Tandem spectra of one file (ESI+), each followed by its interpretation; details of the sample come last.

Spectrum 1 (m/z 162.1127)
mz:60.0813 int:16 (C3H10N+); mz:70.0655 int:8 (C4H8N+ (C3H8O3 lost)); mz:84.9598 int:2;
mz:85.0284 int:5 (C4H5O2+ (C3H11NO lost)); mz:102.0914 int:4 (C5H12NO+ (C2H4O2 lost)); mz:102.9690 int:1;
mz:103.0390 int:20 (C4H7O3+ (C3H9N lost)); mz:112.0867 int:2; mz:139.0181 int:1;
mz:162.1126 int:100 (C7H16NO3+ (precursor))
Which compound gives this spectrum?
Ion formula C7H16NO3+; adduct and structure open. Elutes at 0.6 min.

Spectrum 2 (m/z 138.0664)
mz:55.9346 int:1; mz:56.0500 int:4 (C3H6N+ (C3H2N2O lost)); mz:69.0451 int:17 (C3H5N2+ (C3H3NO lost));
mz:83.0605 int:12 (C4H7N2+ (C2HNO lost)); mz:109.0397 int:5 (C5H5N2O+ (CH3N lost)); mz:110.0714 int:36 (C5H8N3+ (CO lost));
mz:111.0551 int:3 (C5H7N2O+ (HCN lost)); mz:123.0427 int:6 (C5H5N3O+•); mz:128.9509 int:6;
mz:138.0662 int:100 (C6H8N3O+ (precursor))
Best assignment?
Ion formula C6H8N3O+; adduct and structure open. Elutes at 3.5 min.

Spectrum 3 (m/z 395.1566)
mz:147.0919 int:66 (C9H11N2+); mz:159.0919 int:42 (C10H11N2+); mz:173.1072 int:42 (C11H13N2+);
mz:175.0868 int:54 (C10H11N2O+); mz:217.0987 int:20; mz:219.0759 int:38 (C11H11N2O3+);
mz:291.1344 int:61 (C15H19N2O4+); mz:335.1241 int:100 (C16H19N2O6+ (CH4N2O lost)); mz:352.1506 int:39 (C16H22N3O6+ (HNCO lost));
mz:378.1299 int:77 (C17H20N3O7+ (NH3 lost))
What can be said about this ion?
Likely formula C17H22N4O7 ([M+H]+, ion C17H23N4O7+). Elutes at 4.0 min.
Chance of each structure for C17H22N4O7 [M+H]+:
- Cc1cc2nc(C(=O)NC(N)=O)c(=O)n(CC(O)C(O)C(O)CO)c2cc1C (in silico): 11%
- not listed: 89%

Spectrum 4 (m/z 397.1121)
mz:98.8710 int:4; mz:155.0313 int:21 (C5H8NaO4+); mz:265.0697 int:64 (C12H10N4NaO2+);
mz:279.0854 int:8 (C13H12N4NaO2+); mz:307.0807 int:26 (C14H12N4NaO3+ (C3H6O3 lost)); mz:397.1120 int:100 (C17H18N4NaO6+ (precursor))
Which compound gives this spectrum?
Likely formula C17H18N4O6 ([M+Na]+, ion C17H18N4NaO6+). Class: Pteridines and derivatives. Elutes at 4.6 min.
Chance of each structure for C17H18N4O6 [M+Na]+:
- Cc1cc2nc3c(=O)[nH]c(=O)nc-3n(CC(O)C(O)C(=O)CO)c2cc1C: 23%
- not listed: 77%

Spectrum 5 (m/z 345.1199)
mz:171.0922 int:9 (C11H11N2+); mz:214.0981 int:10 (C12H12N3O+); mz:216.0770 int:9 (C11H10N3O2+);
mz:243.0886 int:9 (C12H11N4O2+); mz:244.1087 int:5 (C13H14N3O2+); mz:260.1030 int:8 (C13H14N3O3+ (C3H3NO2 lost));
mz:285.0984 int:47 (C14H13N4O3+ (C2H4O2 lost)); mz:288.0976 int:23 (C14H14N3O4+ (C2H3NO lost)); mz:313.0933 int:100 (C15H13N4O4+ (CH4O lost));
mz:345.1197 int:50 (C16H17N4O5+ (precursor))
What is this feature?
Likely formula C16H16N4O5 ([M+H]+, ion C16H17N4O5+). Class: Pteridines and derivatives. Elutes at 5.3 min.

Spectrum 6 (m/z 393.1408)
mz:202.0979 int:8 (C11H12N3O+); mz:230.0923 int:7 (C12H12N3O2+); mz:245.0924 int:7 (C13H13N2O3+);
mz:260.0906 int:30 (C12H12N4O3+•); mz:273.0984 int:100 (C13H13N4O3+); mz:290.1176 int:6;
mz:333.1082 int:6 (C16H17N2O6+ (CH4N2O lost)); mz:376.1156 int:16; mz:378.1169 int:11 (C16H18N4O7+•);
mz:393.1411 int:71 (C17H21N4O7+ (precursor))
Best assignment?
Likely formula C17H20N4O7 ([M+H]+, ion C17H21N4O7+). Class: Pteridines and derivatives. Elutes at 5.3 min.
Chance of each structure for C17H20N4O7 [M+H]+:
- Cc1cc2nc3c(=O)[nH]c(=O)nc-3n(CC(O)C(O)C(O)CO)c2cc1CO: 18%
- COc1cc2c(cc1C)nc1c(=O)[nH]c(=O)nc-1n2CC(O)C(O)C(O)CO: 14%
- Cc1cc2n(CC(O)C(O)C(O)CO)c3[nH]c(=O)[nH]c(=O)c3nc-2c(=O)c1C: 8%
- Cc1cc2c(cc1C)N(CC(O)C(O)C(O)CO)C1=NC(=O)[NH+]([O-])C(=O)C1=N2: 5%
- not listed: 55%

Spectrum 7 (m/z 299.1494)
mz:69.0339 int:90 (C4H5O+); mz:83.0494 int:28 (C5H7O+); mz:85.0285 int:20 (C4H5O2+);
mz:87.0444 int:8 (C4H7O2+); mz:107.0857 int:44 (C8H11+); mz:111.0441 int:29 (C6H7O2+);
mz:129.0547 int:44 (C6H9O3+); mz:135.0805 int:100 (C9H11O+); mz:147.0652 int:21 (C6H11O4+);
mz:165.0761 int:14 (C6H13O5+)
Best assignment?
Likely formula C15H22O6 ([M+H]+, ion C15H23O6+). Elutes at 5.4 min.
Chance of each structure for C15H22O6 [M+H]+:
- Cc1ccc(C2OCC(O)C(C(O)C(O)CO)O2)cc1C: 14%
- Cc1ccc(C2OC(CO)C(O)C(C(O)CO)O2)cc1C: 11%
- Cc1ccc(C2OCC(O)C(C(O)C(O)CO)O2)c(C)c1: 5%
- not listed: 70%

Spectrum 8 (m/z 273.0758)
mz:199.0755 int:68 (C13H11O2+ (C2H2O3 lost)); mz:227.0479 int:4; mz:227.0705 int:100 (C14H11O3+ (CH2O2 lost));
mz:255.0655 int:28 (C15H11O4+ (H2O lost))
Identity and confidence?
Likely formula C15H12O5 ([M+H]+, ion C15H13O5+). Elutes at 5.4 min.
Chance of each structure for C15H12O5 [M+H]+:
- Garbanzol, O=C1c2ccc(O)cc2OC(c2ccc(O)cc2)C1O: 48%
- 2,7,4'-trihydroxyisoflavanone, O=C1c2ccc(O)cc2OC(O)C1c1ccc(O)cc1: 4%
- not listed: 48%

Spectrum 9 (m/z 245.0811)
mz:107.0493 int:12 (C7H7O+); mz:121.0284 int:100 (C7H5O2+); mz:123.0441 int:68 (C7H7O2+);
mz:245.0809 int:17 (C14H13O4+ (precursor))
Annotation?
Ion formula C14H13O4+; adduct and structure open. Class: Stilbenes. Elutes at 6.7 min.

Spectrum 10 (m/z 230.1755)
mz:69.0703 int:5 (C5H9+); mz:83.0857 int:7 (C6H11+); mz:93.0699 int:4 (C7H9+);
mz:107.0860 int:4 (C8H11+); mz:149.1326 int:18 (C11H17+ (CH7NO3 lost)); mz:166.1592 int:23 (C11H20N+ (CH2O2 + H2O lost));
mz:167.1434 int:10 (C11H19O+ (CH5NO2 lost)); mz:184.1698 int:6 (C11H22NO+ (CH2O2 lost)); mz:194.1541 int:13 (C12H20NO+ (2 H2O lost));
mz:212.1648 int:100 (C12H22NO2+ (H2O lost))
Annotation?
Likely formula C12H23NO3 ([M+H]+, ion C12H24NO3+). Class: Fatty Acyls. Elutes at 7.3 min.
Chance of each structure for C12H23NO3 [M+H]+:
- 12-amino-12-oxododecanoic acid, NC(=O)CCCCCCCCCCC(=O)O (in silico): 21%
- not listed: 79%

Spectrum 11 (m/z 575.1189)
mz:123.0443 int:14 (C7H7O2+); mz:147.0444 int:5 (C9H7O2+); mz:153.0184 int:6 (C7H5O4+);
mz:165.0548 int:6 (C9H9O3+); mz:179.0339 int:100 (C9H7O4+); mz:245.0445 int:25 (C13H9O5+);
mz:271.0603 int:5 (C15H11O5+); mz:287.0535 int:4; mz:289.0633 int:4
What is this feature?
Ion formula C30H23O12+; adduct and structure open. Elutes at 7.3 min.

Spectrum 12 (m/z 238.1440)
mz:72.0447 int:12 (C3H6NO+); mz:109.1013 int:9 (C8H13+); mz:111.9844 int:9;
mz:121.1013 int:8 (C9H13+); mz:132.9583 int:9; mz:155.9743 int:55;
mz:165.0911 int:7 (C10H13O2+ (C3H7NO lost)); mz:173.9850 int:16; mz:193.0860 int:100 (C11H13O3+ (C2H7N lost));
mz:238.1440 int:64 (C13H20NO3+ (precursor))
Identity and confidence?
Likely formula C13H19NO3 ([M+H]+, ion C13H20NO3+). Elutes at 8.0 min.
Chance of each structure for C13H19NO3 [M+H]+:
- CC1=C(C(=O)N(C)C)C2(CCCCC2)OC1=O: 19%
- not listed: 81%

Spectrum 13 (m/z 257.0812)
mz:107.0492 int:12 (C7H7O+); mz:132.9583 int:16; mz:135.0441 int:52 (C8H7O2+);
mz:163.0391 int:100 (C9H7O3+ (C6H6O lost)); mz:191.9717 int:21; mz:192.9744 int:29;
mz:211.0756 int:10 (C14H11O2+ (CH2O2 lost)); mz:229.0861 int:54 (C14H13O3+ (CO lost)); mz:239.0706 int:47 (C15H11O3+ (H2O lost));
mz:257.0810 int:27 (C15H13O4+ (precursor))
Annotation?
Likely formula C15H12O4 ([M+H]+, ion C15H13O4+). Elutes at 8.1 min.
Chance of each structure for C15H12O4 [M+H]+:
- 5-hydroxy-3-(4-hydroxyphenyl)-2,3-dihydrochromen-4-one, O=C1c2c(O)cccc2OCC1c1ccc(O)cc1: 7%
- 2-Dehydro-O-desmethylangolensin, C=C(C(=O)c1ccc(O)cc1O)c1ccc(O)cc1: 5%
- not listed: 88%

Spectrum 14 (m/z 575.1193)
mz:107.0492 int:33 (C7H7O+); mz:153.0183 int:30 (C7H5O4+); mz:177.0182 int:9 (C9H5O4+);
mz:195.0290 int:80 (C9H7O5+); mz:207.0291 int:7 (C10H7O5+); mz:283.0613 int:6 (C16H11O5+);
mz:301.0709 int:100 (C16H13O6+)
Best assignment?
Best ion formula, uncertain: C30H23O12+. Elutes at 8.6 min.

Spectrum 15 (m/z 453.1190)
mz:107.0492 int:100 (C7H7O+); mz:261.0764 int:3; mz:287.0558 int:4;
mz:301.0712 int:10 (C16H13O6+); mz:303.0861 int:14 (C16H15O6+); mz:329.0656 int:12 (C17H13O7+);
mz:409.1281 int:8 (C23H21O7+ (CO2 lost)); mz:435.1098 int:3
Best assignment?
Ion formula C24H21O9+; adduct and structure open. Elutes at 8.7 min.

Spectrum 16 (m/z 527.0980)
mz:107.0491 int:3; mz:153.0184 int:100 (C7H5O4+); mz:231.0655 int:15 (C13H11O4+);
mz:297.0399 int:12 (C16H9O6+); mz:298.0475 int:10 (C16H10O6+•); mz:299.0196 int:5;
mz:337.0343 int:4; mz:375.0873 int:3; mz:401.0651 int:7 (C23H13O7+);
mz:527.0962 int:5 (C29H19O10+ (precursor))
Identity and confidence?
Likely formula C29H18O10 ([M+H]+, ion C29H19O10+). Elutes at 8.9 min.

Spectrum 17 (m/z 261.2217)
mz:81.0702 int:16 (C6H9+); mz:93.0700 int:14 (C7H9+); mz:95.0857 int:15 (C7H11+);
mz:107.0855 int:10 (C8H11+); mz:121.1012 int:17 (C9H13+); mz:133.1013 int:12 (C10H13+);
mz:135.1164 int:16 (C10H15+); mz:177.1275 int:12 (C12H17O+ (C6H12 lost)); mz:243.2107 int:22 (C18H27+ (H2O lost));
mz:261.2216 int:100 (C18H29O+ (precursor))
What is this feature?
Ion formula C18H29O+; adduct and structure open. Class: Fatty Acyls. Elutes at 9.7 min.

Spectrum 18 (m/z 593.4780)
mz:67.0546 int:19 (C5H7+); mz:69.0703 int:14 (C5H9+); mz:81.0702 int:31 (C6H9+);
mz:85.1013 int:19 (C6H13+); mz:95.0857 int:34 (C7H11+); mz:97.1013 int:12 (C7H13+);
mz:109.1012 int:15 (C8H13+); mz:113.0962 int:16 (C7H13O+); mz:133.1015 int:12 (C10H13+);
mz:279.2321 int:100 (C18H31O2+)
What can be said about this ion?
Ion formula C36H65O6+; adduct and structure open. Elutes at 9.7 min.

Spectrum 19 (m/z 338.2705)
mz:69.0703 int:17 (C5H9+); mz:81.0701 int:25 (C6H9+); mz:95.0857 int:27 (C7H11+);
mz:109.1012 int:17 (C8H13+); mz:261.2214 int:53 (C18H29O+ (C2H7NO2 lost)); mz:278.2475 int:37 (C18H32NO+ (C2H4O2 lost));
mz:279.2325 int:22 (C18H31O2+ (C2H5NO lost)); mz:296.2587 int:100 (C18H34NO2+ (C2H2O lost)); mz:320.2588 int:19 (C20H34NO2+ (H2O lost));
mz:338.2711 int:67 (C20H36NO3+ (precursor))
Identity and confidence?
Ion formula C20H36NO3+; adduct and structure open. Elutes at 9.8 min.
Chance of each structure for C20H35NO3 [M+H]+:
- 2-acetamidooctadeca-9,12-dienoic acid, CCCCCC=CCC=CCCCCCCC(NC(C)=O)C(=O)O: 25%
- [(2S,3R,11E)-2-acetamidohexadeca-11,15-dien-3-yl] acetate, C=CCCC=CCCCCCCCC(OC(C)=O)C(C)NC(C)=O: 12%
- CC(=O)NCCCCCC=CCC=CCCCCCCCC(=O)O (in silico): 3%
- not listed: 60%

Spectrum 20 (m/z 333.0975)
mz:107.0492 int:42 (C7H7O+); mz:153.0183 int:20 (C7H5O4+); mz:177.0188 int:7 (C9H5O4+);
mz:195.0289 int:74 (C9H7O5+); mz:207.0289 int:8 (C10H7O5+); mz:280.2373 int:4;
mz:283.0615 int:5; mz:301.0708 int:100 (C16H13O6+ (CH4O lost))
Identity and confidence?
Likely formula C17H16O7 ([M+H]+, ion C17H17O7+). Elutes at 10.2 min.

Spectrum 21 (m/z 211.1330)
mz:81.0337 int:100 (C5H5O+); mz:83.0494 int:29 (C5H7O+); mz:83.0858 int:50 (C6H11+);
mz:95.0493 int:42 (C6H7O+); mz:119.0860 int:25 (C9H11+ (C3H8O3 lost)); mz:147.1171 int:24 (C11H15+ (CH2O2 + H2O lost));
mz:157.1013 int:26 (C12H13+ (3 H2O lost)); mz:175.1121 int:32 (C12H15O+ (2 H2O lost)); mz:193.1225 int:78 (C12H17O2+ (H2O lost));
mz:211.1331 int:39 (C12H19O3+ (precursor))
What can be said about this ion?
Ion formula C12H19O3+; adduct and structure open. Elutes at 10.2 min.

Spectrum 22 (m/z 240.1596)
mz:56.0500 int:14 (C3H6N+); mz:70.0291 int:7 (C3H4NO+); mz:116.9720 int:12;
mz:131.9954 int:7; mz:135.1171 int:7 (C10H15+); mz:157.9748 int:33;
mz:163.1120 int:100 (C11H15O+ (C2H7NO2 lost)); mz:175.9853 int:43; mz:180.1387 int:25 (C11H18NO+ (C2H4O2 lost));
mz:198.1490 int:80 (C11H20NO2+ (C2H2O lost))
Best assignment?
Ion formula C13H22NO3+; adduct and structure open. Elutes at 10.3 min.

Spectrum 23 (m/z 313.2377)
mz:67.0546 int:6 (C5H7+); mz:81.0700 int:8 (C6H9+); mz:85.1013 int:13 (C6H13+);
mz:95.0491 int:6 (C6H7O+); mz:109.1013 int:8 (C8H13+); mz:113.0963 int:10 (C7H13O+);
mz:151.1118 int:6 (C10H15O+); mz:165.1276 int:20 (C11H17O+); mz:277.2164 int:45 (C18H29O2+ (2 H2O lost));
mz:295.2271 int:100 (C18H31O3+ (H2O lost))
What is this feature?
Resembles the [M+H-H2O]+ spectrum of FA 18:2;O3 (m/z 311.2217); the precursor differs by +H2. Ion formula C18H33O4+. The scaffold is a hypothesis. Elutes at 10.4 min.

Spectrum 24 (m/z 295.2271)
mz:67.0546 int:13 (C5H7+); mz:81.0701 int:15 (C6H9+); mz:85.1013 int:27 (C6H13+);
mz:93.0699 int:13 (C7H9+); mz:95.0492 int:14 (C6H7O+); mz:95.0855 int:12 (C7H11+);
mz:113.0961 int:19 (C7H13O+); mz:165.1275 int:34 (C11H17O+); mz:277.2163 int:63 (C18H29O2+ (H2O lost));
mz:295.2269 int:100 (C18H31O3+ (precursor))
Identity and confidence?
Ion formula C18H31O3+; adduct and structure open. Possibly an in-source product of scan 23. Elutes at 10.4 min.

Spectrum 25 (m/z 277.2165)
mz:67.0547 int:19 (C5H7+); mz:79.0545 int:18 (C6H7+); mz:81.0701 int:18 (C6H9+);
mz:93.0700 int:24 (C7H9+); mz:95.0493 int:21 (C6H7O+); mz:95.0856 int:14 (C7H11+);
mz:107.0855 int:16 (C8H11+); mz:151.1119 int:17 (C10H15O+); mz:165.1276 int:36 (C11H17O+);
mz:277.2164 int:100 (C18H29O2+ (precursor))
Annotation?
Ion formula C18H29O2+; adduct and structure open. Possibly an in-source product of scan 23. Elutes at 10.4 min.

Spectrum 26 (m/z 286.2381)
mz:71.0859 int:4 (C5H11+); mz:128.1070 int:46 (C7H14NO+); mz:156.1021 int:100 (C8H14NO2+);
mz:174.1126 int:18 (C8H16NO3+); mz:286.2374 int:9 (C16H32NO3+ (precursor))
Best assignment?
Likely formula C16H31NO3 ([M+H]+, ion C16H32NO3+). Elutes at 10.8 min.

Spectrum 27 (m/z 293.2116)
mz:85.1014 int:11 (C6H13+); mz:95.0493 int:16 (C6H7O+); mz:95.0854 int:11 (C7H11+);
mz:125.0964 int:11 (C8H13O+); mz:149.0968 int:11 (C10H13O+); mz:163.1120 int:16 (C11H15O+);
mz:223.1333 int:15 (C13H19O3+ (C5H10 lost)); mz:247.2065 int:17 (C17H27O+ (CH2O2 lost)); mz:275.2016 int:19 (C18H27O2+ (H2O lost));
mz:293.2113 int:100 (C18H29O3+ (precursor))
Which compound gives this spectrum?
Ion formula C18H29O3+; adduct and structure open. Elutes at 10.9 min.

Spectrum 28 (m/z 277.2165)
mz:81.0702 int:27 (C6H9+); mz:93.0701 int:46 (C7H9+); mz:95.0857 int:25 (C7H11+);
mz:107.0855 int:31 (C8H11+); mz:121.1013 int:38 (C9H13+); mz:124.0392 int:28;
mz:135.1169 int:42 (C10H15+); mz:179.1431 int:36 (C12H19O+ (C6H10O lost)); mz:235.1695 int:100 (C15H23O2+ (C3H6 lost));
mz:277.2164 int:93 (C18H29O2+ (precursor))
Identity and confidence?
Ion formula C18H29O2+; adduct and structure open. Elutes at 11.1 min.

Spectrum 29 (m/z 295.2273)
mz:67.0546 int:28 (C5H7+); mz:71.0858 int:25 (C5H11+); mz:81.0701 int:36 (C6H9+);
mz:85.1013 int:40 (C6H13+); mz:93.0699 int:32 (C7H9+); mz:107.0855 int:28 (C8H11+);
mz:113.0962 int:35 (C7H13O+); mz:151.1119 int:46 (C10H15O+); mz:161.1327 int:25 (C12H17+);
mz:277.2164 int:100 (C18H29O2+ (H2O lost))
Annotation?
Likely formula C18H30O3 ([M+H]+, ion C18H31O3+). Class: Fatty Acyls. Elutes at 11.2 min.

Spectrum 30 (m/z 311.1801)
mz:91.0543 int:28 (C7H7+); mz:105.0700 int:100 (C8H9+); mz:143.0859 int:4;
mz:167.0863 int:6 (C13H11+); mz:193.1015 int:13 (C15H13+); mz:205.1015 int:13 (C16H13+);
mz:207.1168 int:4; mz:219.1169 int:5 (C17H15+ (C7H8 lost)); mz:233.1331 int:8 (C18H17+ (C6H6 lost))
Identity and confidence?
Level 4: C24H23+. Elutes at 11.4 min.

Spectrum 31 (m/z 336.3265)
mz:67.0546 int:52 (C5H7+); mz:69.0703 int:70 (C5H9+); mz:81.0701 int:85 (C6H9+);
mz:83.0857 int:72 (C6H11+); mz:95.0857 int:100 (C7H11+); mz:97.1013 int:61 (C7H13+);
mz:109.1012 int:64 (C8H13+); mz:123.1169 int:42 (C9H15+); mz:319.3003 int:86 (C22H39O+ (NH3 lost));
mz:336.3270 int:44 (C22H42NO+ (precursor))
Best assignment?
Ion formula C22H42NO+; adduct and structure open. Elutes at 11.6 min.

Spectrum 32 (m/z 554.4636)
mz:89.0598 int:100; mz:91.8880 int:9; mz:92.9169 int:5;
mz:133.0861 int:94; mz:177.1125 int:20; mz:221.1390 int:5;
mz:239.1509 int:5; mz:327.2013 int:86 (C14H31O8+); mz:374.9930 int:5;
mz:554.4625 int:12 (C29H64NO8+ (precursor))
Which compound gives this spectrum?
Likely formula C29H60O8 ([M+NH4]+, ion C29H64NO8+). Elutes at 11.6 min.
Chance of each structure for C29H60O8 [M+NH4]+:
- CCCCCCCCCCCCCCCOCCOCCOCCOCCOCCOCCOCCO: 24%
- CCCCCCCCCCCCCC(C)OCCOCCOCCOCCOCCOCCOCCO (in silico): 6%
- not listed: 70%

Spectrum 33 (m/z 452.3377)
mz:57.0704 int:11 (C4H9+); mz:69.0704 int:12 (C5H9+); mz:71.0860 int:14 (C5H11+);
mz:74.0967 int:12; mz:111.1169 int:8 (C8H15+); mz:129.1275 int:5 (C8H17O+);
mz:149.0234 int:100 (C8H5O3+); mz:167.0336 int:9 (C8H7O4+); mz:184.1322 int:4;
mz:279.1597 int:5 (C16H23O4+)
What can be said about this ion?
Likely formula C26H42O5 ([M+NH4]+, ion C26H46NO5+). Class: Benzene and substituted derivatives. Elutes at 11.7 min.

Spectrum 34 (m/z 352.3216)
mz:57.0704 int:26 (C4H9+); mz:67.0547 int:50 (C5H7+); mz:71.0859 int:17 (C5H11+);
mz:81.0701 int:90 (C6H9+); mz:95.0856 int:96 (C7H11+); mz:109.1013 int:57 (C8H13+);
mz:123.1167 int:34 (C9H15+); mz:137.1324 int:22 (C10H17+); mz:335.2946 int:100 (C22H39O2+ (NH3 lost));
mz:352.3216 int:31 (C22H42NO2+ (precursor))
Annotation?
Ion formula C22H42NO2+; adduct and structure open. Class: Fatty Acyls. Elutes at 11.7 min.

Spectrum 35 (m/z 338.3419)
mz:57.0704 int:33 (C4H9+); mz:69.0703 int:42 (C5H9+); mz:81.0701 int:24 (C6H9+);
mz:83.0857 int:51 (C6H11+); mz:95.0855 int:31 (C7H11+); mz:97.1012 int:52 (C7H13+);
mz:135.1170 int:24 (C10H15+); mz:303.3046 int:29 (C22H39+ (H2O + NH3 lost)); mz:321.3154 int:41 (C22H41O+ (NH3 lost));
mz:338.3416 int:100 (C22H44NO+ (precursor))
Identity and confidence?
Ion formula C22H44NO+; adduct and structure open. Class: Fatty Acyls. May be an in-source fragment. Elutes at 12.8 min.

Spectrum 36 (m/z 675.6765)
mz:69.0703 int:22 (C5H9+); mz:81.0705 int:17 (C6H9+); mz:83.0857 int:28 (C6H11+);
mz:95.0855 int:23 (C7H11+); mz:97.1014 int:22 (C7H13+); mz:111.1176 int:16 (C8H15+);
mz:149.1332 int:16 (C11H17+); mz:303.3057 int:20 (C22H39+); mz:321.3151 int:28 (C22H41O+);
mz:338.3419 int:100 (C22H44NO+)
What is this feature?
Ion formula C44H87N2O2+; adduct and structure open. Class: Fatty Acyls. Elutes at 12.8 min.

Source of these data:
Sample origin: Roseburia inulinivorans
Mass spectrometer: Q Exactive
Setting: anaerobic
Time: 120 h
Method: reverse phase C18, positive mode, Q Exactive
Medium: PBS 1x enriched with chemical compounds
Material: bacterial culture
Extract: methanol-water 4:1
Study: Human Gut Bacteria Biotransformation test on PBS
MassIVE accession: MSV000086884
